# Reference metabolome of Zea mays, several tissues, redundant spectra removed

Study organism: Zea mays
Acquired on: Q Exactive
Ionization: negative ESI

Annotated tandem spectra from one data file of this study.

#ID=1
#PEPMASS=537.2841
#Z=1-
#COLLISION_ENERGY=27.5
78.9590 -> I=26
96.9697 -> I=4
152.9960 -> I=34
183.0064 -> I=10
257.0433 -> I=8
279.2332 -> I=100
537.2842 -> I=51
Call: C25H46O10P-; most likely C25H47O10P as [M-H]-. No structure assigned. Class: Glycerophospholipids. (p = 0.94).
Fragment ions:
- 78.9590: O3P-
- 96.9697: H2O4P-
- 152.9960: C3H6O5P-
- 183.0064: C4H8O6P-
- 257.0433: C7H14O8P-
- 279.2332: C18H31O2-
- 537.2842: C25H46O10P- (precursor)

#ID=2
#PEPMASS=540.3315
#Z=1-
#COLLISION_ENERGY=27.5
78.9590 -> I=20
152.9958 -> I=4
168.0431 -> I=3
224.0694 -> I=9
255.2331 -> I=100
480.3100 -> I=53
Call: Lipid: LPC 16:0 (C24H50NO7P, [M+HCOO]-).
Fragment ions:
- 78.9590: O3P-
- 224.0694: C7H15NO5P-
- 255.2331: C16H31O2-
- 480.3100: C23H47NO7P-

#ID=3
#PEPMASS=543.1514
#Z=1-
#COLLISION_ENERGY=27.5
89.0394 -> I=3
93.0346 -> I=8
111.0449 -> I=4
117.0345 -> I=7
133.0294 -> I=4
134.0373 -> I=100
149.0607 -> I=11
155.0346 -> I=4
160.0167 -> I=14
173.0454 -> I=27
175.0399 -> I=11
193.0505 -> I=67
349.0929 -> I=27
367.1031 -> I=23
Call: Level 2: 4,5-Diferuloylquinic acid | C27H28O12 | [M-H]- | COc1cc(C=CC(=O)OC2CC(O)(C(=O)O)CC(O)C2OC(=O)C=Cc2ccc(O)c(OC)c2)ccc1O. Belongs to Organooxygen compounds.
Fragment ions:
- 89.0394: C7H5-
- 93.0346: C6H5O-
- 111.0449: C6H7O2-
- 117.0345: C8H5O-
- 133.0294: C8H5O2-
- 134.0373: C8H6O2-•
- 149.0607: C9H9O2- (*C=Cc1ccc(O)c(OC)c1)
- 155.0346: C7H7O4-
- 173.0454: C7H9O5-
- 175.0399: C10H7O3- (*C(=O)C=Cc1ccc(O)c(OC)c1)
- 193.0505: C10H9O4- (*OC(=O)C=Cc1ccc(O)c(OC)c1)
- 349.0929: C17H17O8-
- 367.1031: C17H19O9-

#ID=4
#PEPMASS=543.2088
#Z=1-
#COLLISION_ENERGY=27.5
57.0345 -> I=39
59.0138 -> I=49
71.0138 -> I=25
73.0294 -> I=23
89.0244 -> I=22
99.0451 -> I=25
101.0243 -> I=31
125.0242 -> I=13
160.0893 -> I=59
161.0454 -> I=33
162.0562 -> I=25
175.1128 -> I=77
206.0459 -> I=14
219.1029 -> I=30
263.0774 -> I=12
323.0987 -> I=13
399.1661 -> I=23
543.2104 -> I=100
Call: Composition C25H35O13-; not identified further. (p = 1.00).
Fragment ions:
- 57.0345: C3H5O-
- 59.0138: C2H3O2-
- 71.0138: C3H3O2-
- 73.0294: C3H5O2-
- 89.0244: C3H5O3-
- 99.0451: C5H7O2-
- 101.0243: C4H5O3-
- 125.0242: C6H5O3-
- 160.0893: C11H12O-•
- 161.0454: C6H9O5-
- 175.1128: C12H15O-
- 219.1029: C13H15O3-
- 263.0774: C10H15O8-
- 323.0987: C12H19O10-
- 399.1661: C19H27O9-
- 543.2104: C25H35O13- (precursor)

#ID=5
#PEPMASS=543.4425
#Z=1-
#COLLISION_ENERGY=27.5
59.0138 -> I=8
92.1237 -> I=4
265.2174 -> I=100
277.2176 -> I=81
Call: Composition C35H59O4-; not identified further. (p = 0.91).
Fragment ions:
- 59.0138: C2H3O2-
- 265.2174: C17H29O2-
- 277.2176: C18H29O2-

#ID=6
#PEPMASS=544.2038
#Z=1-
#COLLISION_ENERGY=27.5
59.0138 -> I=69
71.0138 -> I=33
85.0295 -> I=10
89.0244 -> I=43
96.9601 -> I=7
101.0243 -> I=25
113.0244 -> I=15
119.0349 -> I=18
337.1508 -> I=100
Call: Best ion formula, uncertain: C24H34NO13-. (p = 0.68).
Fragment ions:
- 59.0138: C2H3O2-
- 71.0138: C3H3O2-
- 85.0295: C4H5O2-
- 89.0244: C3H5O3-
- 101.0243: C4H5O3-
- 113.0244: C5H5O3-
- 119.0349: C4H7O4-
- 337.1508: C14H25O9-

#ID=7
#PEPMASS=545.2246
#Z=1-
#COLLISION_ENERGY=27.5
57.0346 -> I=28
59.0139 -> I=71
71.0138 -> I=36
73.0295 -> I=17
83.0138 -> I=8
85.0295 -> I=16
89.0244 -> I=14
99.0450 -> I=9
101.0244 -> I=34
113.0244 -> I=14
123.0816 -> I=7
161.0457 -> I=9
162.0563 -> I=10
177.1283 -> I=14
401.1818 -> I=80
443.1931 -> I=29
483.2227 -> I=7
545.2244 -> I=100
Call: Composition C25H37O13-; not identified further. (p = 1.00).
Fragment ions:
- 57.0346: C3H5O-
- 59.0139: C2H3O2-
- 71.0138: C3H3O2-
- 73.0295: C3H5O2-
- 83.0138: C4H3O2-
- 85.0295: C4H5O2-
- 89.0244: C3H5O3-
- 99.0450: C5H7O2-
- 101.0244: C4H5O3-
- 113.0244: C5H5O3-
- 123.0816: C8H11O-
- 161.0457: C6H9O5-
- 177.1283: C12H17O-
- 401.1818: C19H29O9-
- 443.1931: C21H31O10-
- 483.2227: C24H35O10-
- 545.2244: C25H37O13- (precursor)

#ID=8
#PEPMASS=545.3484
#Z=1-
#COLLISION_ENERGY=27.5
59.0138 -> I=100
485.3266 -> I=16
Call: Composition C32H49O7-; not identified further. (p = 0.97).
Fragment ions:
- 59.0138: C2H3O2-
- 485.3266: C30H45O5-

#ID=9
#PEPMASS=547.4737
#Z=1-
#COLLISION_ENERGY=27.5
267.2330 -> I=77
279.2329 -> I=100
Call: Composition C35H63O4-; not identified further. Class: Fatty Acyls. (p = 0.98).
Fragment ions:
- 267.2330: C17H31O2-
- 279.2329: C18H31O2-

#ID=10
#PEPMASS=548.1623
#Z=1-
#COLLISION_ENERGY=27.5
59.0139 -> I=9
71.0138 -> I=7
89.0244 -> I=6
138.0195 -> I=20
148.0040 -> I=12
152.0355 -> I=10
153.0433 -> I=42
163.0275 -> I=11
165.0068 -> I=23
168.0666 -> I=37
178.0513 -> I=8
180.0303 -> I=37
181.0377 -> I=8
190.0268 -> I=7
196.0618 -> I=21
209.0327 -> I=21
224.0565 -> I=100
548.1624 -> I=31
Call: Best ion formula, uncertain: C22H30NO15-. (p = 0.81).
Fragment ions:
- 59.0139: C2H3O2-
- 71.0138: C3H3O2-
- 89.0244: C3H5O3-
- 138.0195: C6H4NO3-
- 152.0355: C7H6NO3-
- 153.0433: C7H7NO3-•
- 163.0275: C8H5NO3-•
- 168.0666: C8H10NO3-
- 178.0513: C9H8NO3-
- 180.0303: C8H6NO4-
- 196.0618: C9H10NO4-
- 209.0327: C9H7NO5-•
- 224.0565: C10H10NO5-
- 548.1624: C22H30NO15- (precursor)

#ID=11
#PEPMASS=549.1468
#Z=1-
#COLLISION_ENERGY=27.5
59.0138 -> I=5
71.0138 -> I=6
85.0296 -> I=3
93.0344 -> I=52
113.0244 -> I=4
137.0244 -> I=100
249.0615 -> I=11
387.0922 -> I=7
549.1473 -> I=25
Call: C22H29O16-; most likely C22H30O16 as [M-H]-. No structure assigned. (p = 0.98).
Fragment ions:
- 59.0138: C2H3O2-
- 71.0138: C3H3O2-
- 93.0344: C6H5O-
- 137.0244: C7H5O3-
- 249.0615: C9H13O8-
- 387.0922: C16H19O11-
- 549.1473: C22H29O16- (precursor)

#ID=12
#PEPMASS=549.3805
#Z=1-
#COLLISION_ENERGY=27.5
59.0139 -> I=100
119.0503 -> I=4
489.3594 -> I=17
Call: Composition C32H53O7-; not identified further. (p = 0.96).
Fragment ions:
- 59.0139: C2H3O2-
- 489.3594: C30H49O5-

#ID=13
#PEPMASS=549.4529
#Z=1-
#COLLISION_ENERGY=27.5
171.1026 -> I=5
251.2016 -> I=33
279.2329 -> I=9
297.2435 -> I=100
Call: Composition C34H61O5-; not identified further. (p = 0.96).
Fragment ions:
- 171.1026: C9H15O3-
- 251.2016: C16H27O2-
- 279.2329: C18H31O2-
- 297.2435: C18H33O3-

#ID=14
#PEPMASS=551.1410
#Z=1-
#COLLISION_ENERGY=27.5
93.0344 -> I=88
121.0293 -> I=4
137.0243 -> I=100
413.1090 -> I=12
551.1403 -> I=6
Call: Best ion formula, uncertain: C25H27O14-. (p = 0.83).
Fragment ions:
- 93.0344: C6H5O-
- 121.0293: C7H5O2-
- 137.0243: C7H5O3-
- 413.1090: C18H21O11-
- 551.1403: C25H27O14- (precursor)

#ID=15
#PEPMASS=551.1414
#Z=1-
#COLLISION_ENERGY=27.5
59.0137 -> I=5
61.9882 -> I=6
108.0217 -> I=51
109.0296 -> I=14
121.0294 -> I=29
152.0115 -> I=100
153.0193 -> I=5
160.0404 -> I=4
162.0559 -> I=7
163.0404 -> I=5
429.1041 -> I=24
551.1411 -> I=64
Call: Composition C25H27O14-; not identified further. (p = 1.00).
Fragment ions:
- 59.0137: C2H3O2-
- 108.0217: C6H4O2-•
- 109.0296: C6H5O2-
- 121.0294: C7H5O2-
- 152.0115: C7H4O4-•
- 153.0193: C7H5O4-
- 163.0404: C9H7O3-
- 429.1041: C18H21O12-
- 551.1411: C25H27O14- (precursor)

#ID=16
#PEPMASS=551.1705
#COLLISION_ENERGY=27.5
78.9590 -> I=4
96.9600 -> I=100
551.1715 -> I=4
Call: No confident match or formula.

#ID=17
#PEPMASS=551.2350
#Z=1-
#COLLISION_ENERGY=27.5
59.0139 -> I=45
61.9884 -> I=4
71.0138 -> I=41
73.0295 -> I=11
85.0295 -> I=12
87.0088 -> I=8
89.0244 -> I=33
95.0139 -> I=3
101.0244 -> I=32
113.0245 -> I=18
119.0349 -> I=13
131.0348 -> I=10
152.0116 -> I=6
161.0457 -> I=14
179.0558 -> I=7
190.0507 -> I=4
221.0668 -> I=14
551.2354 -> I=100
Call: Composition C24H39O14-; not identified further. (p = 0.99).
Fragment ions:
- 59.0139: C2H3O2-
- 71.0138: C3H3O2-
- 73.0295: C3H5O2-
- 85.0295: C4H5O2-
- 87.0088: C3H3O3-
- 89.0244: C3H5O3-
- 95.0139: C5H3O2-
- 101.0244: C4H5O3-
- 113.0245: C5H5O3-
- 119.0349: C4H7O4-
- 131.0348: C5H7O4-
- 152.0116: C7H4O4-•
- 161.0457: C6H9O5-
- 179.0558: C6H11O6-
- 221.0668: C8H13O7-
- 551.2354: C24H39O14- (precursor)

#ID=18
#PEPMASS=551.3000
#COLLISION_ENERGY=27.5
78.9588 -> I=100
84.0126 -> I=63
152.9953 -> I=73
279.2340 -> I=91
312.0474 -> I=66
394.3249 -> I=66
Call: Unassigned.

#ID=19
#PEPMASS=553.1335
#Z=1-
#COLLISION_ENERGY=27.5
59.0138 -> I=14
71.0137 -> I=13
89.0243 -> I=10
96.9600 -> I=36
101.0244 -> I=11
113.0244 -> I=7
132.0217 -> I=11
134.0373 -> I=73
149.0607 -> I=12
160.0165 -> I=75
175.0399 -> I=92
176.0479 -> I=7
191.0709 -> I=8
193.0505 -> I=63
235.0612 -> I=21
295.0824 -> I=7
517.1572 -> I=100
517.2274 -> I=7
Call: C22H30ClO14-; most likely C22H30O14 as [M+Cl]-. No structure assigned. Class: Cinnamic acids and derivatives. (p = 0.99).
Structure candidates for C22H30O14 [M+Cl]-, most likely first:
- Arillatose B, COc1cc(C=CC(=O)OCC2OC(OC3(CO)OC(CO)C(O)C3O)C(O)C(O)C2O)ccc1O 0.30
- COc1cc(C=CC(=O)OCC2OC(CO)(OC3OC(CO)C(O)C(O)C3O)C(O)C2O)ccc1O 0.09
- none of these 0.61
Fragment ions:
- 59.0138: C2H3O2-
- 71.0137: C3H3O2-
- 89.0243: C3H5O3-
- 101.0244: C4H5O3-
- 113.0244: C5H5O3-
- 134.0373: C8H6O2-•
- 149.0607: C9H9O2-
- 175.0399: C10H7O3-
- 191.0709: C11H11O3-
- 193.0505: C10H9O4-
- 235.0612: C12H11O5-
- 295.0824: C14H15O7-
- 517.1572: C22H29O14-

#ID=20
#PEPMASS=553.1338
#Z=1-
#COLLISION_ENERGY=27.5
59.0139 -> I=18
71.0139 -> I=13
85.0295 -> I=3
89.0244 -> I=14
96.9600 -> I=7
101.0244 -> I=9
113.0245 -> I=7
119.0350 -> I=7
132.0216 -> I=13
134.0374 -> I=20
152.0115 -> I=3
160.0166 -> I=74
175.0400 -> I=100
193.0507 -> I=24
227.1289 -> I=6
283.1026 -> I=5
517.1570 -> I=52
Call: C22H30ClO14-; most likely C22H30O14 as [M+Cl]-. No structure assigned. Class: Cinnamic acids and derivatives. (p = 0.99).
Structure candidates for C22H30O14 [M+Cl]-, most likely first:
- Arillatose B, COc1cc(C=CC(=O)OCC2OC(OC3(CO)OC(CO)C(O)C3O)C(O)C(O)C2O)ccc1O 0.30
- COc1cc(C=CC(=O)OCC2OC(CO)(OC3OC(CO)C(O)C(O)C3O)C(O)C2O)ccc1O 0.09
- none of these 0.61
Fragment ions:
- 59.0139: C2H3O2-
- 71.0139: C3H3O2-
- 89.0244: C3H5O3-
- 101.0244: C4H5O3-
- 113.0245: C5H5O3-
- 119.0350: C4H7O4-
- 134.0374: C8H6O2-•
- 175.0400: C10H7O3-
- 193.0507: C10H9O4-
- 227.1289: C12H19O4-
- 283.1026: C10H19O9-
- 517.1570: C22H29O14-

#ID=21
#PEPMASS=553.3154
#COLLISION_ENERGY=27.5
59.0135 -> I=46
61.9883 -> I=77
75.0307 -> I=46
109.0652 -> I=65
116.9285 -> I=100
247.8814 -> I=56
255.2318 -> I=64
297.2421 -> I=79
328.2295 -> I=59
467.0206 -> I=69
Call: Not annotated.

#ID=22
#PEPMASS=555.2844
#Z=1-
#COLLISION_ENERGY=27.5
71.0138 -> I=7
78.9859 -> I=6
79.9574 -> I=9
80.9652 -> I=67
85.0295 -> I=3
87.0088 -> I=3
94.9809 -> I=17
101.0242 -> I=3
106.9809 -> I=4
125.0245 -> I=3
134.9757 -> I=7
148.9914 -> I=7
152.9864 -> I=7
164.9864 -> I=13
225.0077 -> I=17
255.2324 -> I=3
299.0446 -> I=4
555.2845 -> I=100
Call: Composition C25H47O11S-; not identified further. Class: Glycerolipids. (p = 1.00).
Fragment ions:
- 71.0138: C3H3O2-
- 78.9859: CH3O2S-
- 80.9652: HO3S-
- 85.0295: C4H5O2-
- 87.0088: C3H3O3-
- 94.9809: CH3O3S-
- 101.0242: C4H5O3-
- 106.9809: C2H3O3S-
- 125.0245: C6H5O3-
- 134.9757: C3H3O4S-
- 148.9914: C4H5O4S-
- 152.9864: C3H5O5S-
- 164.9864: C4H5O5S-
- 225.0077: C6H9O7S-
- 255.2324: C16H31O2-
- 299.0446: C9H15O9S-
- 555.2845: C25H47O11S- (precursor)

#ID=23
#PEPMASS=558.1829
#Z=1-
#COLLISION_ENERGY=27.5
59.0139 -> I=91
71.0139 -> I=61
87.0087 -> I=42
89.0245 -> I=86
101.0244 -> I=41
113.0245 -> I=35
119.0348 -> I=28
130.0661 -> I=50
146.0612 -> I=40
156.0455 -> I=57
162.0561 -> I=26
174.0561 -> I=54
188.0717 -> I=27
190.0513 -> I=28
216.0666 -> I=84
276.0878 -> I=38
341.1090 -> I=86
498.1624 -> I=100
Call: Composition C24H32NO14-; not identified further. (p = 0.97).
Fragment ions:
- 59.0139: C2H3O2-
- 71.0139: C3H3O2-
- 87.0087: C3H3O3-
- 89.0245: C3H5O3-
- 101.0244: C4H5O3-
- 113.0245: C5H5O3-
- 119.0348: C4H7O4-
- 130.0661: C9H8N-
- 146.0612: C9H8NO-
- 156.0455: C10H6NO-
- 162.0561: C9H8NO2-
- 174.0561: C10H8NO2-
- 188.0717: C11H10NO2-
- 190.0513: C10H8NO3-
- 216.0666: C12H10NO3-
- 276.0878: C14H14NO5-
- 341.1090: C12H21O11-
- 498.1624: C22H28NO12-

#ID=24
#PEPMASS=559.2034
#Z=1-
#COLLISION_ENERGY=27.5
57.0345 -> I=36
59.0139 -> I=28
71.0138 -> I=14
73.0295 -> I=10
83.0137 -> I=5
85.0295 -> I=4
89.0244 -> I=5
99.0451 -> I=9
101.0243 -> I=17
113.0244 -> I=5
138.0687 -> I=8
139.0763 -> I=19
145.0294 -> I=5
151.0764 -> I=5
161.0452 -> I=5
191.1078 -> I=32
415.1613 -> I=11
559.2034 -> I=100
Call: Composition C25H35O14-; not identified further. (p = 0.99).
Fragment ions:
- 57.0345: C3H5O-
- 59.0139: C2H3O2-
- 71.0138: C3H3O2-
- 73.0295: C3H5O2-
- 83.0137: C4H3O2-
- 85.0295: C4H5O2-
- 89.0244: C3H5O3-
- 99.0451: C5H7O2-
- 101.0243: C4H5O3-
- 113.0244: C5H5O3-
- 138.0687: C8H10O2-•
- 139.0763: C8H11O2-
- 145.0294: C9H5O2-
- 151.0764: C9H11O2-
- 161.0452: C6H9O5-
- 191.1078: C12H15O2-
- 415.1613: C19H27O10-
- 559.2034: C25H35O14- (precursor)

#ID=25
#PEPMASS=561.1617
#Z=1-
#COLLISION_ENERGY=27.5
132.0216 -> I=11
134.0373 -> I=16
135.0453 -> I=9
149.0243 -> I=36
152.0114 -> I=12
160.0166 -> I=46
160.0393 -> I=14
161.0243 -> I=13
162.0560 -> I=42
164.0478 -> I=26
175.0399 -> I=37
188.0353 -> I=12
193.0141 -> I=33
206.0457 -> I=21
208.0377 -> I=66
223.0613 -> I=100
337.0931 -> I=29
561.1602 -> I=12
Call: Composition C27H29O13-; not identified further. (p = 1.00).
Fragment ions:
- 134.0373: C8H6O2-•
- 135.0453: C8H7O2-
- 149.0243: C8H5O3-
- 152.0114: C7H4O4-•
- 161.0243: C9H5O3-
- 164.0478: C9H8O3-•
- 175.0399: C10H7O3-
- 193.0141: C9H5O5-
- 208.0377: C10H8O5-•
- 223.0613: C11H11O5-
- 337.0931: C16H17O8-
- 561.1602: C27H29O13- (precursor)

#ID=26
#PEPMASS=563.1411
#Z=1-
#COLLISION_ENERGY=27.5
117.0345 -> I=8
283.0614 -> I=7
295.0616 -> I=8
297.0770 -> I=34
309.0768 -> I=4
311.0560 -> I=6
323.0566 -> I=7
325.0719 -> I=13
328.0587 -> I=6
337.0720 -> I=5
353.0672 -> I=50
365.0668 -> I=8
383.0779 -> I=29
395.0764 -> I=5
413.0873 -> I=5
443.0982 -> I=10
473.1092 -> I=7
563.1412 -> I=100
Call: [M-H]- of C26H28O14: O=c1cc(-c2ccc(O)cc2)oc2c(C3OC(CO)C(O)C(O)C3O)c(O)c(C3OC(CO)C(O)C3O)c(O)c12, or an isomer much like it. (p = 1.00).
Structure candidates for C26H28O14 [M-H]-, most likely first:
- Schaftoside, O=c1cc(-c2ccc(O)cc2)oc2c(C3OCC(O)C(O)C3O)c(O)c(C3OC(CO)C(O)C(O)C3O)c(O)c12 0.14
- Isoschaftoside, O=c1cc(-c2ccc(O)cc2)oc2c(C3OC(CO)C(O)C(O)C3O)c(O)c(C3OCC(O)C(O)C3O)c(O)c12 0.11
- Apigenin 6-C-glucoside 8-C-arabinoside, O=c1cc(-c2ccc(O)cc2)oc2c(C3OC(CO)C(O)C3O)c(O)c(C3OC(CO)C(O)C(O)C3O)c(O)c12 0.05
- O=c1cc(-c2ccc(O)cc2)oc2c(C3OC(CO)C(O)C(O)C3O)c(O)c(C3OC(CO)C(O)C3O)c(O)c12 0.03
- none of these 0.67
Fragment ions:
- 117.0345: C8H5O-
- 283.0614: C16H11O5-
- 295.0616: C17H11O5-
- 297.0770: C17H13O5-
- 309.0768: C18H13O5-
- 311.0560: C17H11O6-
- 323.0566: C18H11O6-
- 325.0719: C18H13O6-
- 328.0587: C17H12O7-•
- 337.0720: C19H13O6-
- 353.0672: C19H13O7-
- 365.0668: C20H13O7-
- 383.0779: C20H15O8-
- 395.0764: C21H15O8-
- 413.0873: C21H17O9-
- 443.0982: C22H19O10-
- 473.1092: C23H21O11-
- 563.1412: C26H27O14- (precursor)

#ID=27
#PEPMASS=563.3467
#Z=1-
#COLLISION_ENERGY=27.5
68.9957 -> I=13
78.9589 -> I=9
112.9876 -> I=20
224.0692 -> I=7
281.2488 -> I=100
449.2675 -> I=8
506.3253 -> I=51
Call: C27H52N2O8P-; most likely C27H53N2O8P as [M-H]-. No structure assigned. Class: Glycerophospholipids. (p = 0.94).
Structure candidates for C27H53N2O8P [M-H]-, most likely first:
- CCCCCCCCC=CCCCCCCCC(=O)OCC(COP(=O)(O)OCCN(C)C)OC(=O)NC (in silico) 0.13
- none of these 0.87
Fragment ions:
- 78.9589: O3P-
- 112.9876: C4HO4-
- 224.0692: C7H15NO5P-
- 281.2488: C18H33O2-
- 449.2675: C22H42O7P-
- 506.3253: C25H49NO7P-

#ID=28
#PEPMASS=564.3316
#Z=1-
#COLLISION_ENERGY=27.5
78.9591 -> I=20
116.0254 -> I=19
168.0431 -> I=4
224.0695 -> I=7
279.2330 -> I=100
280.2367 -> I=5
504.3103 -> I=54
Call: Fragments are those of a lysophosphatidylcholine. Mass fits LPC 18:2, C26H50NO7P, as [M+HCOO]-.
Fragment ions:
- 78.9591: O3P-
- 224.0695: C7H15NO5P-
- 279.2330: C18H31O2-
- 504.3103: C25H47NO7P-

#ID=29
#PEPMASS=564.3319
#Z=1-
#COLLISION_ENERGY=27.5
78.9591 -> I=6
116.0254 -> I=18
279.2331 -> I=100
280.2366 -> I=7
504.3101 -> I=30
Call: lysophosphatidylcholine; LPC 18:2; C26H50NO7P; [M+HCOO]-.
Fragment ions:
- 78.9591: O3P-
- 279.2331: C18H31O2-
- 504.3101: C25H47NO7P-
